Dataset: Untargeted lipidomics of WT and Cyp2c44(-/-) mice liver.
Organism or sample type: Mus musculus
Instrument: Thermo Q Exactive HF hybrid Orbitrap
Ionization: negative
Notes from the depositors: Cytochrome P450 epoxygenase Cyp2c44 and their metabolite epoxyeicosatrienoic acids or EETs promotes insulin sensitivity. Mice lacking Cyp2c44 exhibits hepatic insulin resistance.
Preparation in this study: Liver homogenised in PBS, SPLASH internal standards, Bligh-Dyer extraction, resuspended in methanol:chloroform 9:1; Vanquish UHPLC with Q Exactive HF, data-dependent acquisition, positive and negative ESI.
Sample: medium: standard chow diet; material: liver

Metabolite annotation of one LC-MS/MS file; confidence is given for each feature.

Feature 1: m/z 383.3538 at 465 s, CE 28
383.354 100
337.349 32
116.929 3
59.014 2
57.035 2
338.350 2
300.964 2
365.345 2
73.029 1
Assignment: Composition C24H47O3-; not identified further.
Assigned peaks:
  383.354 = precursor
  337.349 = C23H45O- loss of CH2O2
  73.029 = C3H5O2-
  59.014 = C2H3O2-
  57.035 = C3H5O-

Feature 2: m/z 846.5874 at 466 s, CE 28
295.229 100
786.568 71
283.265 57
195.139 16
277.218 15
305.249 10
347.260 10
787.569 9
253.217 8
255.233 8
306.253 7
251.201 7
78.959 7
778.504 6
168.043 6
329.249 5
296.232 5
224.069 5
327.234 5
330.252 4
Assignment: C45H85NO11P-; most likely C44H84NO9P as [M+HCOO]-. No structure assigned.
Assigned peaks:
  786.568 = C43H81NO9P- loss of C2H4O2
  347.260 = C22H35O3-
  329.249 = C22H33O2-
  327.234 = C22H31O2-
  305.249 = C20H33O2-
  295.229 = C18H31O3-
  283.265 = C18H35O2-
  277.218 = C18H29O2-
  255.233 = C16H31O2-
  253.217 = C16H29O2-
  251.201 = C16H27O2-
  195.139 = C12H19O2-
  168.043 = C4H11NO4P-
  78.959 = O3P-

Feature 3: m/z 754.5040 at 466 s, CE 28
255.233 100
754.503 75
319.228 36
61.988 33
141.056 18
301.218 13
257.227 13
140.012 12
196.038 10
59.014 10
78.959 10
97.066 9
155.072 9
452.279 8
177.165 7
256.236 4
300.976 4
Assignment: Composition C41H73NO9P-; not identified further. Likely class: Glycerophospholipids.
Assigned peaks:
  754.503 = precursor
  452.279 = C21H43NO7P-
  319.228 = C20H31O3-
  301.218 = C20H29O2-
  300.976 = C10H6O9P-
  257.227 = C19H29-
  255.233 = C16H31O2-
  196.038 = C5H11NO5P-
  177.165 = C13H21-
  155.072 = C8H11O3-
  141.056 = C7H9O3-
  140.012 = C2H7NO4P-
  97.066 = C6H9O-
  78.959 = O3P-
  59.014 = C2H3O2-

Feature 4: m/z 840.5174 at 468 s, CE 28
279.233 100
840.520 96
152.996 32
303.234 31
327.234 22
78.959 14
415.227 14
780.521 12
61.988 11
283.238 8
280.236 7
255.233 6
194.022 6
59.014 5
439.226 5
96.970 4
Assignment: No confident match or formula.

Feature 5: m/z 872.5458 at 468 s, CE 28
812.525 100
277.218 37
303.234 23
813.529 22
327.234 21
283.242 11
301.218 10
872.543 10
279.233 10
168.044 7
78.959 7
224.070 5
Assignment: [M+HCOO]- of PC 40:9, C48H78NO8P (rule-based lipid annotation). Only the total of carbons and double bonds is known.
Assigned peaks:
  872.543 = precursor
  812.525 = C47H75NO8P- loss of C2H4O2
  327.234 = C22H31O2-
  303.234 = C20H31O2-
  301.218 = C20H29O2-
  279.233 = C18H31O2-
  277.218 = C18H29O2-
  224.070 = C7H15NO5P-
  168.044 = C4H11NO4P-
  78.959 = O3P-

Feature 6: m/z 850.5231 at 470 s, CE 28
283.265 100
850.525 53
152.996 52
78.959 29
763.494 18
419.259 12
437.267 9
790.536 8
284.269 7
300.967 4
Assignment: Composition C46H77NO11P-; not identified further.
Assigned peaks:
  850.525 = precursor
  763.494 = C43H72O9P- loss of C3H5NO2
  437.267 = C21H42O7P-
  283.265 = C18H35O2-
  152.996 = C3H6O5P-
  78.959 = O3P-

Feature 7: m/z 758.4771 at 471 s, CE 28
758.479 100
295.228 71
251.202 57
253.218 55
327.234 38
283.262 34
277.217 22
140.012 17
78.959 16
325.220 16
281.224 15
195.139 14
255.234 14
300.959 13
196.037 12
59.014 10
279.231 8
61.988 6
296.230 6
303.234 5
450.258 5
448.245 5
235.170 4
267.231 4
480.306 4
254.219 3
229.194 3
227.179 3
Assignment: Fragments are those of a phosphatidylethanolamine. Mass fits PE 16:2_22:6, C43H70NO8P, as [M-H]-.
Assigned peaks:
  758.479 = precursor
  327.234 = C22H31O2-
  303.234 = C20H31O2-
  295.228 = C18H31O3-
  277.217 = C18H29O2-
  255.234 = C16H31O2-
  253.218 = C16H29O2-
  251.202 = C16H27O2-
  235.170 = C15H23O2-
  196.037 = C5H11NO5P-
  195.139 = C12H19O2-
  140.012 = C2H7NO4P-
  78.959 = O3P-
  59.014 = C2H3O2-

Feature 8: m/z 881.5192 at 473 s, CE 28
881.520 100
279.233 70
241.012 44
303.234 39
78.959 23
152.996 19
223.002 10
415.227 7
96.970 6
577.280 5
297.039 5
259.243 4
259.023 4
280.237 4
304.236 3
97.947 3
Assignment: Lipid: PI 18:2_20:4 (C47H79O13P, [M-H]-). Double-bond positions are not determined.
Assigned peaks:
  881.520 = precursor
  577.280 = C27H46O11P-
  415.227 = C21H36O6P-
  303.234 = C20H31O2-
  297.039 = C9H14O9P-
  279.233 = C18H31O2-
  259.243 = C19H31-
  259.023 = C6H12O9P-
  241.012 = C6H10O8P-
  223.002 = C6H8O7P-
  152.996 = C3H6O5P-
  96.970 = H2O4P-
  78.959 = O3P-

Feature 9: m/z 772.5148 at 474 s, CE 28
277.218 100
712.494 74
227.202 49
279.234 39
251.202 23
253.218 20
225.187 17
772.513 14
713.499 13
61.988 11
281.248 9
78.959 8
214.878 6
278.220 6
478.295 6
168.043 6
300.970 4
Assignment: Fragments are those of a phosphatidylcholine. Mass fits PC 32:3, C40H74NO8P, as [M+HCOO]-.
Assigned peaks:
  772.513 = precursor
  712.494 = C39H71NO8P- loss of C2H4O2
  478.295 = C23H45NO7P-
  281.248 = C18H33O2-
  279.234 = C18H31O2-
  277.218 = C18H29O2-
  253.218 = C16H29O2-
  251.202 = C16H27O2-
  227.202 = C14H27O2-
  225.187 = C14H25O2-
  168.043 = C4H11NO4P-
  78.959 = O3P-

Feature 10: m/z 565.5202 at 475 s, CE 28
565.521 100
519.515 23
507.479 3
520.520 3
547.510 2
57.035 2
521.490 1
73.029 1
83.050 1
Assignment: Composition C36H69O4-; not identified further.
Assigned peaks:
  565.521 = precursor
  547.510 = C36H67O3- loss of H2O
  519.515 = C35H67O2- loss of CH2O2
  507.479 = C33H63O3- loss of C3H6O
  83.050 = C5H7O-
  73.029 = C3H5O2-
  57.035 = C3H5O-

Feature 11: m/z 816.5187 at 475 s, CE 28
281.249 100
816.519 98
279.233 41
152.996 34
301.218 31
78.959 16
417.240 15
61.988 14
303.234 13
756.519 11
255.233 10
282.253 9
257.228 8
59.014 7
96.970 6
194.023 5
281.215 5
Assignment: Not annotated.

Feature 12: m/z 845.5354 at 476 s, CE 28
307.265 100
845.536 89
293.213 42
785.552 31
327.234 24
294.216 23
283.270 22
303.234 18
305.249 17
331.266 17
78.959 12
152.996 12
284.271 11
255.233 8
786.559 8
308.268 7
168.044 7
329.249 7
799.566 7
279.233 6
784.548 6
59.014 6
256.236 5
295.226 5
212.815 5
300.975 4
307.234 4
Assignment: phosphatidylglycerol (or its isomer BMP); PG 42:8; C48H79O10P; [M-H]-.
Assigned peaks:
  845.536 = precursor
  331.266 = C22H35O2-
  329.249 = C22H33O2-
  327.234 = C22H31O2-
  307.265 = C20H35O2-
  305.249 = C20H33O2-
  303.234 = C20H31O2-
  300.975 = C10H6O9P-
  293.213 = C18H29O3-
  279.233 = C18H31O2-
  255.233 = C16H31O2-
  152.996 = C3H6O5P-
  78.959 = O3P-
  59.014 = C2H3O2-

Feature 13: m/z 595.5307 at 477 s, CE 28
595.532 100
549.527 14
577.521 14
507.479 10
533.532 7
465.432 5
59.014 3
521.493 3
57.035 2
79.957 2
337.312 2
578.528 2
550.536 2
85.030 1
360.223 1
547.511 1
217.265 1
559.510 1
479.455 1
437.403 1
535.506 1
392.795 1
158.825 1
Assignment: Composition C37H71O5-; not identified further.
Assigned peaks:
  595.532 = precursor
  577.521 = C37H69O4- loss of H2O
  559.510 = C37H67O3- loss of 2 H2O
  549.527 = C36H69O3- loss of CH2O2
  547.511 = C36H67O3- loss of CH4O2
  533.532 = C36H69O2- loss of CH2O3
  521.493 = C34H65O3- loss of C3H6O2
  507.479 = C33H63O3- loss of C4H8O2
  465.432 = C30H57O3-
  337.312 = C22H41O2-
  85.030 = C4H5O2-
  59.014 = C2H3O2-
  57.035 = C3H5O-

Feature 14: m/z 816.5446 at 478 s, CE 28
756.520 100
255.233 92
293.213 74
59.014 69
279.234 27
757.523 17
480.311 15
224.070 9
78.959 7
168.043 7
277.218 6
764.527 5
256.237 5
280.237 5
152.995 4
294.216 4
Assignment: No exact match. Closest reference: PC 32:3 ([M+HCOO]- 772.5134), shifted by +44.0262 (+C2H4O). (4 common, 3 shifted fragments) That gives C42H78NO9P ([M+HCOO]-). The link is tentative.
Assigned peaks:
  756.520 = C41H75NO9P- loss of C2H4O2
  480.311 = C23H47NO7P-
  293.213 = C18H29O3-
  255.233 = C16H31O2-
  224.070 = C7H15NO5P-
  168.043 = C4H11NO4P-

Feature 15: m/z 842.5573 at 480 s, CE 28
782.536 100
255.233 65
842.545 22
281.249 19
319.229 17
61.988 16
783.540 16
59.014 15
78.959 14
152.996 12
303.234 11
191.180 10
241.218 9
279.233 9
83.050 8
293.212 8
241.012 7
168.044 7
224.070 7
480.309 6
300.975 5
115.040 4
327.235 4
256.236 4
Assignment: Composition C45H81NO11P-; not identified further.
Assigned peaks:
  782.536 = C43H77NO9P- loss of C2H4O2
  480.309 = C23H47NO7P-
  319.229 = C20H31O3-
  303.234 = C20H31O2-
  300.975 = C10H6O9P-
  293.212 = C18H29O3-
  281.249 = C18H33O2-
  279.233 = C18H31O2-
  255.233 = C16H31O2-
  241.218 = C15H29O2-
  241.012 = C6H10O8P-
  224.070 = C7H15NO5P-
  191.180 = C14H23-
  168.044 = C4H11NO4P-
  152.996 = C3H6O5P-
  115.040 = C5H7O3-
  83.050 = C5H7O-
  78.959 = O3P-
  59.014 = C2H3O2-

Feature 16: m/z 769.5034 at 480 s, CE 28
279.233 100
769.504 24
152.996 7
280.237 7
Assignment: PG 18:2_18:2, C42H75O10P, [M-H]-; phosphatidylglycerol (or its isomer BMP) by its class-specific fragments.
Assigned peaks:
  769.504 = precursor
  279.233 = C18H31O2-
  152.996 = C3H6O5P-

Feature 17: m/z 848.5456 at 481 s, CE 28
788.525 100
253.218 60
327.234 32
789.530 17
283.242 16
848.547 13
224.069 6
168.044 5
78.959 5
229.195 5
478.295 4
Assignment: Fragments are those of a phosphatidylcholine. Mass fits PC 16:1_22:6, C46H78NO8P, as [M+HCOO]-.
Assigned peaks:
  848.547 = precursor
  788.525 = C45H75NO8P- loss of C2H4O2
  478.295 = C23H45NO7P-
  327.234 = C22H31O2-
  283.242 = C21H31-
  253.218 = C16H29O2-
  224.069 = C7H15NO5P-
  168.044 = C4H11NO4P-
  78.959 = O3P-

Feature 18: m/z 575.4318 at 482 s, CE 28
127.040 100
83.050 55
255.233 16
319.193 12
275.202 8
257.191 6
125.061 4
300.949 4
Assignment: Formula C35H60O6 ([M-H]-), rings plus double bonds: 6. No structure assigned.
Assigned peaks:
  319.193 = C19H27O4-
  275.202 = C18H27O2-
  257.191 = C18H25O-
  255.233 = C16H31O2-
  127.040 = C6H7O3-
  125.061 = C7H9O2-
  83.050 = C5H7O-

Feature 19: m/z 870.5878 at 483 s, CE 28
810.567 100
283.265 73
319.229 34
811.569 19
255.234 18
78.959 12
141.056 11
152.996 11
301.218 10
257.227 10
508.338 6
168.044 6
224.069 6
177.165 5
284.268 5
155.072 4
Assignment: C47H85NO11P-; most likely C46H84NO9P as [M+HCOO]-. No structure assigned.
Assigned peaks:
  810.567 = C45H81NO9P- loss of C2H4O2
  319.229 = C20H31O3-
  301.218 = C20H29O2-
  283.265 = C18H35O2-
  257.227 = C19H29-
  255.234 = C16H31O2-
  177.165 = C13H21-
  168.044 = C4H11NO4P-
  155.072 = C8H11O3-
  152.996 = C3H6O5P-
  141.056 = C7H9O3-
  78.959 = O3P-

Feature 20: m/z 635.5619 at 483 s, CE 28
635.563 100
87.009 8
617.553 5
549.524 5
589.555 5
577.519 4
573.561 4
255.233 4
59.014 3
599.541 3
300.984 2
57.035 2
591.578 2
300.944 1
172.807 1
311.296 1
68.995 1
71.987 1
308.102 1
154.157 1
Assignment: Ion formula probably C40H75O5-.
Assigned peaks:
  635.563 = precursor
  617.553 = C40H73O4- loss of H2O
  599.541 = C40H71O3- loss of 2 H2O
  589.555 = C39H73O3- loss of CH2O2
  577.519 = C37H69O4- loss of C3H6O
  573.561 = C39H73O2- loss of CH2O3
  549.524 = C36H69O3- loss of C4H6O2
  311.296 = C20H39O2-
  255.233 = C16H31O2-
  87.009 = C3H3O3-
  59.014 = C2H3O2-
  57.035 = C3H5O-
